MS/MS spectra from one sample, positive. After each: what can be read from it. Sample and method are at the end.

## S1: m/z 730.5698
135.1183 20
184.0735 999 C5H15NO4P+
185.0547 21
185.0760 82
266.2906 24
289.2908 22
337.2726 89 C21H37O3+
338.2805 32
339.2901 116 C21H39O3+
367.3228 28
392.3007 25
727.5065 26
728.4944 141
729.0002 148
Assignment: Ion formula C41H81NO7P+; adduct and structure open. Confidence 1.00. RT = 9.3 min

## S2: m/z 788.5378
87.1022 47
95.0836 61
118.9914 41
121.1000 65
125.0056 47
137.1313 45
184.0737 999 C5H15NO4P+
185.0772 104
263.2348 52
298.9561 45
337.2732 115 C21H37O3+
340.1753 49 C17H26NO6+
346.8615 40
368.9563 42
378.7852 45
476.8998 60
479.0980 40
513.7892 42
563.0290 41
568.8918 43
602.8514 46
603.5326 316 C39H71O4+
604.5413 170 C35H75NO4P+
605.5437 197
620.9872 47
678.9388 47
738.9096 49
786.6041 77
Assignment: C42H79NO10P+; most likely C42H78NO10P as [M+H]+. No structure assigned. Confidence 0.91. RT = 6.6 min

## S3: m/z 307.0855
93.0357 228
95.0598 195 C5H7N2+
108.0449 378 C6H6NO+
109.0436 60 C2H9N2OS+
120.0447 473 C7H6NO+
122.0701 121
123.0802 747 C8H11O+
124.0876 912 C6H10N3+
125.0873 113
136.0385 318 C7H6NO2+
138.0688 72
148.0499 208 C7H6N3O+
184.0070 463 C7H6NO3S+
184.8601 68
185.9985 59
186.0323 580 C6H8N3O2S+
204.0431 999
206.0400 122 C11H10O2S+•
213.1121 779
214.1176 99
214.1488 59
222.9486 61
224.0405 64
241.1067 990
242.1100 320
248.0410 72
305.1525 73
307.0853 736 precursor
Assignment: C13H15N4O3S+; most likely C13H14N4O3S as [M+H]+. No structure assigned. Confidence 0.96. RT = 2.6 min.
Ranked candidates for C13H14N4O3S [M+H]+: Cc1cc(C)nc(NS(=O)(=O)c2ccc(NC=O)cc2)n1: 48%; C=Nc1ccc(S(=O)(=O)Nc2nc(C)cc(C)n2)cc1O (in silico): 4%; something else: 48%

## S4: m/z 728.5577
125.0065 76
135.1204 78
155.1422 62 C10H19O+
172.0926 51
179.1904 53
184.0728 999 C5H15NO4P+
247.2398 94
250.2566 48
272.9875 57
294.3158 80 C20H40N+
307.2994 118 C21H39O+
308.3061 48
310.3051 47
337.2729 301 C21H37O3+
338.2736 64
339.2880 264 C21H39O3+
340.2958 53
367.3175 141
466.3331 44
Assignment: Ion formula C41H79NO7P+; adduct and structure open. Confidence 1.00. RT = 9.0 min

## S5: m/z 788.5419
107.9814 48
109.1013 44 C8H13+
137.1313 78
175.0229 43 C6H7O6+
184.0731 999
185.0788 80
245.2276 50 C18H29+
267.2686 73 C18H35O+
296.9442 44
301.0182 43
308.1534 46
337.2706 56
408.9980 46
484.3885 46
496.8632 58
546.4851 44
561.8571 44
577.0411 43
586.3130 52
603.5370 428 C39H71O4+
604.5428 136
605.5425 88
605.5828 51
607.5413 48
619.0411 46
653.5758 44
727.9733 46
749.0007 49
Assignment: [M+H]+ of PS 36:2, C42H78NO10P (rule-based lipid annotation). RT = 6.4 min

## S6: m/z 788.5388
83.0345 58
98.9809 55
123.0785 68
123.1117 76
184.0727 999
185.0775 94
297.0381 64
341.3026 165
352.3318 66
369.8637 68
374.0291 55
396.3679 61
541.0337 71
551.7479 66
603.5355 671 C39H71O4+
604.5612 106
605.3740 57
605.5512 68 C39H73O4+
606.5616 173
607.0121 73
611.0047 61
700.1822 54
709.0119 57
713.9464 57
Assignment: Lipid: PS 36:2 (C42H78NO10P, [M+H]+). RT = 6.4 min

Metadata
MS platform: maXis
Method: positive ESI, C18 RP-UPLC, maXis Impact, methanol blank
Run type: blank
